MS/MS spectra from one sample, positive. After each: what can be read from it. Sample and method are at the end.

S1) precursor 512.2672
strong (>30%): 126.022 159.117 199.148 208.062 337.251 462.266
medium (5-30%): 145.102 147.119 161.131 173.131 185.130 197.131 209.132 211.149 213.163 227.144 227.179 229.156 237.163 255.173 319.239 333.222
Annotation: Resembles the [M+H-H2O]+ spectrum of (((3a,7a,14a)-3,7,14-trihydroxy-24-oxocholan-24-yl)amino)ethanesulfonic acid (CC(CCC(=O)NCCS(=O)(=O)O)C1CCC2(O)C3C(O)CC4CC(O)CCC4(C)C3CCC12C, m/z 498.2884); the precursor differs by +O -H2. That gives C26H42NO7S+. Most simply CH2 oxidized to a carbonyl, position undetermined. The scaffold is a hypothesis. Eluted at 222 s.
Assigned peaks: 337.251: C24H33O+ (C2H9NO6S lost); 319.239: C24H31+ (C2H11NO7S lost); 255.173: C18H23O+; 229.156: C16H21O+; 227.179: C17H23+; 213.163: C16H21+; 209.132: C16H17+; 199.148: C15H19+; 185.130: C14H17+; 173.131: C13H17+; 161.131: C12H17+; 159.117: C12H15+; 147.119: C8H19S+; 145.102: C11H13+; 126.022: C2H8NO3S+

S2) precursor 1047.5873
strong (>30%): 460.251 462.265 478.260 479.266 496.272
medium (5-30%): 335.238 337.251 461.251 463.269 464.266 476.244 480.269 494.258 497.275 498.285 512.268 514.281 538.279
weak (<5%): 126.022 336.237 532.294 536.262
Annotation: Unknown. Eluted at 228 s.

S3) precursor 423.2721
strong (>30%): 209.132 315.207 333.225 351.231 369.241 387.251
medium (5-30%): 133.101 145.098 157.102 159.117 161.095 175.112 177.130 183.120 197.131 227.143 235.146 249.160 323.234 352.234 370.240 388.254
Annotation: Likely formula C24H38O6 ([M+H]+, ion C24H39O6+). Class: Steroids and steroid derivatives. Eluted at 230 s.
Possible structures for C24H38O6 [M+H]+ (probability): 6% CC(CCC(=O)O)C1CCC2C3C(=O)C(O)C4CC(O)CCC4(C)C3CC(O)C12C; 4% CC(CCC(=O)O)C1CCC2C3C(O)CC4CC(O)CCC4(C)C3C(=O)C(O)C12C; 90% none of these
Assigned peaks: 387.251: C24H35O4+ (2 H2O lost); 369.241: C24H33O3+ (3 H2O lost); 351.231: C24H31O2+ (H8O4 lost); 323.234: C23H31O+ (CH8O5 lost); 227.143: C16H19O+ (C8H20O5 lost); 209.132: C16H17+; 197.131: C15H17+; 175.112: C12H15O+; 161.095: C11H13O+; 159.117: C12H15+; 157.102: C12H13+; 133.101: C10H13+

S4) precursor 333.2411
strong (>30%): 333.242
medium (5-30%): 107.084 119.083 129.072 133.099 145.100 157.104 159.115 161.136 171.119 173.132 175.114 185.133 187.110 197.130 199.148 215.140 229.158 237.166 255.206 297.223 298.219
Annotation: The ion is C21H33O3+. Class: Steroids and steroid derivatives. Eluted at 235 s.
Possible structures for C21H32O3 [M+H]+ (probability): 7% Alfaxalone, CC(=O)C1CCC2C3CCC4CC(O)CCC4(C)C3C(=O)CC12C; 4% CC(=O)C1CCC2C3CCC4CCCC(O)C4(C)C3C(=O)CC12C; 4% CC(=O)C1CCC2C3CC=C4CC(O)CCC4(C)C3CC(O)C12C; 85% none of these
Assigned peaks: 333.242: C21H33O3+ (precursor); 297.223: C21H29O+ (2 H2O lost); 237.166: C18H21+ (C3H12O3 lost); 229.158: C16H21O+ (C5H12O2 lost); 215.140: C15H19O+ (C6H14O2 lost); 199.148: C15H19+ (C6H14O3 lost); 187.110: C13H15O+ (C8H18O2 lost); 185.133: C14H17+ (C7H16O3 lost); 173.132: C13H17+ (C8H16O3 lost); 159.115: C12H15+ (C9H18O3 lost); 145.100: C11H13+ (C10H20O3 lost); 133.099: C10H13+; 107.084: C8H11+

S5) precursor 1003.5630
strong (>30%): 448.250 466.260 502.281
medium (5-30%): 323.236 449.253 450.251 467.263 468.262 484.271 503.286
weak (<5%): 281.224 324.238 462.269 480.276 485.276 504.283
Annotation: The ion is C50H87N2O14S2+. Eluted at 236 s.
Possible structures for C25H43NO7S [2M+H]+ (probability): 30% CC(CC(=O)NCCS(=O)(=O)O)C1CCC2C3C(O)CC4CC(O)CCC4(C)C3CC(O)C12C; 4% CC12CCC(O)CC1CC(O)C1C2CC(O)C2(C)C(CCCC(=O)NCCS(=O)(=O)O)CCC12; 66% none of these

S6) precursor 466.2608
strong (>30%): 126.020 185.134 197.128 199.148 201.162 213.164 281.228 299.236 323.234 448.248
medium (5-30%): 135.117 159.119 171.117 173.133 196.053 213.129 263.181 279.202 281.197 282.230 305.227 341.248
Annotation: The ion is C25H40NO5S+. May be an in-source fragment of S5. Eluted at 237 s.
Assigned peaks: 448.248: C25H38NO4S+ (H2O lost); 323.234: C23H31O+ (C2H9NO4S lost); 299.236: C21H31O+ (C4H9NO4S lost); 263.181: C17H27S+; 213.164: C16H21+; 201.162: C15H21+; 199.148: C15H19+; 171.117: C13H15+; 159.119: C9H19S+; 135.117: C10H15+; 126.020: C2H8NO3S+

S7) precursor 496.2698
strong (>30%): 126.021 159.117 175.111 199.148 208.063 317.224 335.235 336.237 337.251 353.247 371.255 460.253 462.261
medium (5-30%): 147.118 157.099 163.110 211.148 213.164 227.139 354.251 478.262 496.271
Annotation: The ion is C26H42NO6S+. Eluted at 238 s.
Assigned peaks: 496.271: C26H42NO6S+ (precursor); 478.262: C26H40NO5S+ (H2O lost); 460.253: C26H38NO4S+ (2 H2O lost); 371.255: C24H35O3+ (C2H7NO3S lost); 337.251: C24H33O+ (C2H9NO5S lost); 335.235: C24H31O+ (C2H11NO5S lost); 317.224: C24H29+ (C2H13NO6S lost); 211.148: C16H19+; 208.063: C7H14NO4S+; 199.148: C15H19+; 175.111: C12H15O+; 163.110: C11H15O+; 159.117: C12H15+; 157.099: C12H13+; 126.021: C2H8NO3S+

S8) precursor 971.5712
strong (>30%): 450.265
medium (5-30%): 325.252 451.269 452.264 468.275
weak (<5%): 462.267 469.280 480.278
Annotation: The ion is C50H87N2O12S2+. Eluted at 246 s.
Possible structures for C25H43NO6S [2M+H]+ (probability): 30% CC(CC(=O)NCCS(=O)(=O)O)C1CCC2C3C(O)CC4CC(O)CCC4(C)C3CCC12C; 9% CC(CC(=O)NCCS(=O)(=O)O)C1CCC2C1C(C)CC1C2C(O)CC2CC(O)CCC21C; 61% none of these

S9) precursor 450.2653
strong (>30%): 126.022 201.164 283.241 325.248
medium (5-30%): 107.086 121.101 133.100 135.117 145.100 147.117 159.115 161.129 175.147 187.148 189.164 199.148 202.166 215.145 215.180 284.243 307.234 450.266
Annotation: The ion is C25H40NO4S+. Co-elutes with S8, which gives this ion as a fragment: possibly formed in the source. Eluted at 246 s.
Assigned peaks: 450.266: C25H40NO4S+ (precursor); 283.241: C21H31+ (C4H9NO4S lost); 215.180: C16H23+; 215.145: C12H23OS+; 201.164: C15H21+; 199.148: C15H19+; 189.164: C14H21+; 187.148: C14H19+; 175.147: C13H19+; 159.115: C12H15+; 147.117: C11H15+; 145.100: C11H13+; 135.117: C10H15+; 133.100: C10H13+; 126.022: C2H8NO3S+; 121.101: C9H13+; 107.086: C8H11+

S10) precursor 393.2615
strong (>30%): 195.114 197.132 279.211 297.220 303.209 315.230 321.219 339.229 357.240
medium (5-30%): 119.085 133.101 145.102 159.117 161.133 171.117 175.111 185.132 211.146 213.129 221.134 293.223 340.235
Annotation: Likely formula C23H36O5 ([M+H]+, ion C23H37O5+). Eluted at 263 s.
Possible structures for C23H36O5 [M+H]+ (probability): 43% CC(CC(=O)O)C1CCC2C3C(=O)CC4CC(O)CCC4(C)C3CC(O)C12C; 6% 20,22-dihydrodigoxigenin, CC12CCC(O)CC1CCC1C2CC(O)C2(C)C(C3COC(=O)C3)CCC12O; 51% none of these
Assigned peaks: 357.240: C23H33O3+ (2 H2O lost); 339.229: C23H31O2+ (3 H2O lost); 321.219: C23H29O+ (H8O4 lost); 315.230: C21H31O2+ (C2H6O3 lost); 303.209: C23H27+ (H10O5 lost); 297.220: C21H29O+ (C2H8O4 lost); 293.223: C22H29+ (CH8O5 lost); 279.211: C21H27+ (C2H10O5 lost); 213.129: C15H17O+ (C8H20O4 lost); 211.146: C16H19+ (C7H18O5 lost); 197.132: C15H17+ (C8H20O5 lost); 185.132: C14H17+; 175.111: C12H15O+; 171.117: C13H15+; 161.133: C12H17+; 159.117: C12H15+; 145.102: C11H13+; 133.101: C10H13+; 119.085: C9H11+

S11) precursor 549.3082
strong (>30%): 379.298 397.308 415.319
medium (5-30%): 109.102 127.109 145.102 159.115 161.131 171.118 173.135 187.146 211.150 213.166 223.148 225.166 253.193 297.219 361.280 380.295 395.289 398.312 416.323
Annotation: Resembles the [M+H]+ spectrum of a known compound (CC(CCCC(C)(O)COS(=O)(=O)O)C1CCC2C3C(O)CC4CC(O)CCC4(C)C3CC(O)C12C, m/z 533.3143); the precursor differs by +O. Formula C27H48O9S, [M+H]+. Treat the relationship as a lead only. Eluted at 266 s.
Assigned peaks: 415.319: C24H47O3S+ (C3H2O6 lost); 397.308: C24H45O2S+ (C3H4O7 lost); 297.219: C21H29O+; 253.193: C19H25+; 213.166: C13H25S+; 187.146: C14H19+; 173.135: C10H21S+; 171.118: C13H15+; 161.131: C12H17+; 159.115: C12H15+; 145.102: C11H13+; 109.102: C8H13+

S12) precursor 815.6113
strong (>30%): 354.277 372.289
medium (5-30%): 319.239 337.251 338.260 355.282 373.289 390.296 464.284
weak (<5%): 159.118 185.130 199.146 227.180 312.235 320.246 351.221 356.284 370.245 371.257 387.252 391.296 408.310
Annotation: The ion is C48H83N2O8+. Eluted at 279 s.
Possible structures for C24H41NO4 [2M+H]+ (probability): 30% CC(CCC(N)=O)C1CCC2C3C(O)CC4CC(O)CCC4(C)C3CC(O)C12C; 70% none of these
Assigned peaks: 373.289: C28H37+; 372.289: C24H38NO2+; 354.277: C24H36NO+

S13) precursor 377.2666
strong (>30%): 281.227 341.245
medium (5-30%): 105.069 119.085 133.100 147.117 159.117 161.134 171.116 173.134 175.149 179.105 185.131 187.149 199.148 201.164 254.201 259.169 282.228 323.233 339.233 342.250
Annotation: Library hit: CC(CC(=O)O)C1CCC2C3C(O)CC4CC(O)CCC4(C)C3CC(O)C12C; C23H38O5; [M+H-H2O]+. Eluted at 282 s.
Assigned peaks: 341.245: C23H33O2+ (2 H2O lost); 323.233: C23H31O+ (3 H2O lost); 281.227: C21H29+ (C2H8O4 lost); 259.169: C17H23O2+ (C6H14O2 lost); 201.164: C15H21+ (C8H16O4 lost); 199.148: C15H19+ (C8H18O4 lost); 187.149: C14H19+ (C9H18O4 lost); 185.131: C14H17+ (C9H20O4 lost); 179.105: C11H15O2+ (C12H22O2 lost); 175.149: C13H19+; 173.134: C13H17+; 171.116: C13H15+; 161.134: C12H17+; 159.117: C12H15+; 147.117: C11H15+; 133.100: C10H13+; 119.085: C9H11+; 105.069: C8H9+

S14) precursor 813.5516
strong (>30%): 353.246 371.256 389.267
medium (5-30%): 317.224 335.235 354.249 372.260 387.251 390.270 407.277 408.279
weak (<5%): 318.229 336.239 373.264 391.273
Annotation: The ion is C48H77O10+. Eluted at 283 s.
Assigned peaks: 389.267: C24H37O4+; 387.251: C24H35O4+; 371.256: C24H35O3+; 353.246: C24H33O2+; 335.235: C24H31O+; 317.224: C24H29+

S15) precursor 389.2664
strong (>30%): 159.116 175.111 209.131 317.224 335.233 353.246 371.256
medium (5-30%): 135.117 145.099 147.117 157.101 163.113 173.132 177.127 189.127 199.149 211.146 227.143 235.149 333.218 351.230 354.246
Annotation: The ion is C24H37O4+. Class: Steroids and steroid derivatives. May be an in-source fragment of S14. Eluted at 283 s.
Assigned peaks: 371.256: C24H35O3+ (H2O lost); 353.246: C24H33O2+ (2 H2O lost); 335.233: C24H31O+ (3 H2O lost); 317.224: C24H29+ (H8O4 lost); 227.143: C16H19O+ (C8H18O3 lost); 211.146: C16H19+ (C8H18O4 lost); 209.131: C16H17+ (C8H20O4 lost); 199.149: C15H19+ (C9H18O4 lost); 189.127: C13H17O+; 177.127: C12H17O+; 175.111: C12H15O+; 173.132: C13H17+; 163.113: C11H15O+; 159.116: C12H15+; 157.101: C12H13+; 147.117: C11H15+; 135.117: C10H15+

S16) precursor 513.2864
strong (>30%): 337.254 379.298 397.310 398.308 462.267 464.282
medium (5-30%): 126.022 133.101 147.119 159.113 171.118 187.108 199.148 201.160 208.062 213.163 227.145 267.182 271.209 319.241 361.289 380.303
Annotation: The ion is C27H45O7S+. Eluted at 288 s.
Assigned peaks: 397.310: C24H45O2S+ (C3O5 lost); 379.298: C24H43OS+ (C3H2O6 lost); 361.289: C24H41S+ (C3H4O7 lost); 337.254: C21H37OS+ (C6H8O6 lost); 319.241: C24H31+ (C3H14O7S lost); 271.209: C16H31OS+; 267.182: C12H27O6+; 213.163: C16H21+; 199.148: C15H19+; 147.119: C8H19S+; 133.101: C10H13+

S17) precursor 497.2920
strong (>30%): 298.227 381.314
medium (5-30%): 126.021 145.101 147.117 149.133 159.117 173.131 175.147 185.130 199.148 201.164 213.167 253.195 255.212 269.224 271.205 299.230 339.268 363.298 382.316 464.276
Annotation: The ion is C27H45O6S+. Eluted at 297 s.
Assigned peaks: 381.314: C24H45OS+ (C3O5 lost); 271.205: C19H27O+; 269.224: C20H29+; 213.167: C13H25S+; 199.148: C15H19+; 175.147: C13H19+; 173.131: C13H17+; 159.117: C12H15+; 149.133: C11H17+; 147.117: C11H15+; 145.101: C11H13+

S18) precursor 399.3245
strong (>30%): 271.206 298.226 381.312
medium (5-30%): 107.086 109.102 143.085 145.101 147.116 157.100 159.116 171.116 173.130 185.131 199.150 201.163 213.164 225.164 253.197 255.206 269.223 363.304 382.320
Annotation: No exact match. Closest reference: Anhydroscymnol, CC(CCC1OCC1CO)C1CCC2C3C(O)CC4CC(O)CCC4(C)C3CC(O)C12C ([M+H-2H2O]+ 415.3207), shifted by -15.9949 (-O). That gives C27H43O2+. The formula is firmer than the structure. Eluted at 298 s.
Assigned peaks: 381.312: C27H41O+ (H2O lost); 363.304: C27H39+ (2 H2O lost); 271.206: C19H27O+ (C8H16O lost); 253.197: C19H25+ (C8H18O2 lost); 225.164: C17H21+ (C10H22O2 lost); 213.164: C16H21+ (C11H22O2 lost); 201.163: C15H21+ (C12H22O2 lost); 199.150: C15H19+; 185.131: C14H17+; 173.130: C13H17+; 171.116: C13H15+; 159.116: C12H15+; 157.100: C12H13+; 147.116: C11H15+; 145.101: C11H13+; 143.085: C11H11+; 109.102: C8H13+; 107.086: C8H11+

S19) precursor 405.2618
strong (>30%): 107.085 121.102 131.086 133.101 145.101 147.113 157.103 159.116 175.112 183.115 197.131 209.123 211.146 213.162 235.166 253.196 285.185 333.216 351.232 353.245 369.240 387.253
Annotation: Likely formula C24H36O5 ([M+H]+, ion C24H37O5+). Class: Steroids and steroid derivatives. Eluted at 299 s.
Possible structures for C24H36O5 [M+H]+ (probability): 4% 7beta-hydroxy-3,12-dioxo-5beta-cholan-24-oate, CC(CCC(=O)O)C1CCC2C3C(O)CC4CC(=O)CCC4(C)C3CC(=O)C12C; 3% CC(CCC(=O)O)C1CCC2C3CC(=O)C4CC(=O)CCC4(C)C3CC(O)C12C; 3% 3alpha-Hydroxy-1,7-dioxo-5beta-cholan-24-oic Acid, CC(CCC(=O)O)C1CCC2C3C(=O)CC4CC(O)CC(=O)C4(C)C3CCC12C; 90% none of these
Assigned peaks: 387.253: C24H35O4+ (H2O lost); 369.240: C24H33O3+ (2 H2O lost); 351.232: C24H31O2+ (3 H2O lost); 285.185: C19H25O2+ (C5H12O3 lost); 253.196: C19H25+ (C5H12O5 lost); 235.166: C15H23O2+ (C9H14O3 lost); 213.162: C16H21+ (C8H16O5 lost); 211.146: C16H19+ (C8H18O5 lost); 197.131: C15H17+; 183.115: C14H15+; 175.112: C12H15O+; 159.116: C12H15+; 145.101: C11H13+; 133.101: C10H13+; 131.086: C10H11+; 121.102: C9H13+; 107.085: C8H11+

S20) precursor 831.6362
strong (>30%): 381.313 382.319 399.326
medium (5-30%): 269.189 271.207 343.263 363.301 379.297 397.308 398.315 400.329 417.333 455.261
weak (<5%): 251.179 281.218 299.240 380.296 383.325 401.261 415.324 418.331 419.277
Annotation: Unknown. Eluted at 311 s.

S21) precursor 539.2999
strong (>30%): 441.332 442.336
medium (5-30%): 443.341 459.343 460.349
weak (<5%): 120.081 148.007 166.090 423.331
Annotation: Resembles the [M+Na]+ spectrum of a known compound (CC(CCC(CCO)OS(=O)(=O)O)C1CCC2C3C(O)CC4CC(O)CCC4(C)C3CC(O)C12C, m/z 541.2806); the precursor differs by +CH2 -O. So [M+Na]+ of C27H48O7S. The link is tentative. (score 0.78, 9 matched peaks). Eluted at 333 s.
Assigned peaks: 459.343: C27H48NaO4+ (SO3 lost); 441.332: C27H46NaO3+ (H2O4S lost)

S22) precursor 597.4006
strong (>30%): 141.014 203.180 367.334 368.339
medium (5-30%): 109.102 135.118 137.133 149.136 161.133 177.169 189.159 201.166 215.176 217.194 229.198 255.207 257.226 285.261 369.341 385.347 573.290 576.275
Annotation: Likely formula C33H56O9 ([M+H]+, ion C33H57O9+). Class: Steroids and steroid derivatives. Eluted at 342 s.
Assigned peaks: 385.347: C27H45O+; 367.334: C27H43+; 257.226: C19H29+; 255.207: C19H27+; 217.194: C16H25+; 203.180: C15H23+; 161.133: C12H17+; 137.133: C10H17+; 135.118: C10H15+; 109.102: C8H13+

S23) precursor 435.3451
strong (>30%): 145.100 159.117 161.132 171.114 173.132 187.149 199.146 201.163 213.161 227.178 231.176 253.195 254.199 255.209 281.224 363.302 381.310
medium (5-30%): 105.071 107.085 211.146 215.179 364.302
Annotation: The ion is C27H47O4+. Eluted at 346 s.
Assigned peaks: 381.310: C27H41O+ (3 H2O lost); 363.302: C27H39+ (H8O4 lost); 231.176: C16H23O+; 227.178: C17H23+; 215.179: C16H23+; 211.146: C16H19+; 201.163: C15H21+; 199.146: C15H19+; 187.149: C14H19+; 173.132: C13H17+; 161.132: C12H17+; 159.117: C12H15+; 145.100: C11H13+; 107.085: C8H11+; 105.071: C8H9+

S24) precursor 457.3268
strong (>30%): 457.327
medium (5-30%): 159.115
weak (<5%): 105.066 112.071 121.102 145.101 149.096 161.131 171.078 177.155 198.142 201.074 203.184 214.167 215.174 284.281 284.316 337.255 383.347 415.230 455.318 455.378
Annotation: The ion is C27H46NaO4+. Another ion of the same compound would help confirm this. Eluted at 348 s.
Assigned peaks: 457.327: C27H46NaO4+ (precursor); 337.255: C24H33O+ (C3H13NaO3 lost); 149.096: C10H13O+; 145.101: C11H13+; 121.102: C9H13+

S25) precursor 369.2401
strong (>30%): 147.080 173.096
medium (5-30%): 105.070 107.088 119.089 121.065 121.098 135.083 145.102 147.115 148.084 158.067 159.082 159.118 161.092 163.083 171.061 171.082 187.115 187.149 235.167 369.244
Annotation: The ion is C24H33O3+. Eluted at 353 s.
Possible structures (probability): 17% 3-Oxochola-1,4,6-trien-24-oic acid, CC(CCC(=O)O)C1CCC2C3C=CC4=CC(=O)C=CC4(C)C3CCC12C as [M+H]+; 12% 7alpha-Hydroxy-3-oxochola-1,4-dien-24-oic Acid, CC(CCC(=O)O)C1CCC2C3C(O)CC4=CC(=O)C=CC4(C)C3CCC12C as [M+H-H2O]+; 71% none of these
Assigned peaks: 369.244: C24H33O3+ (precursor); 235.167: C15H23O2+ (C9H10O lost); 187.149: C14H19+ (C10H14O3 lost); 173.096: C12H13O+ (C12H20O2 lost); 171.082: C12H11O+ (C12H22O2 lost); 159.118: C12H15+; 147.115: C11H15+; 147.080: C10H11O+; 145.102: C11H13+; 121.065: C8H9O+; 105.070: C8H9+

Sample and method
Source given for the study: animalia
Instrument: maXis
Preparation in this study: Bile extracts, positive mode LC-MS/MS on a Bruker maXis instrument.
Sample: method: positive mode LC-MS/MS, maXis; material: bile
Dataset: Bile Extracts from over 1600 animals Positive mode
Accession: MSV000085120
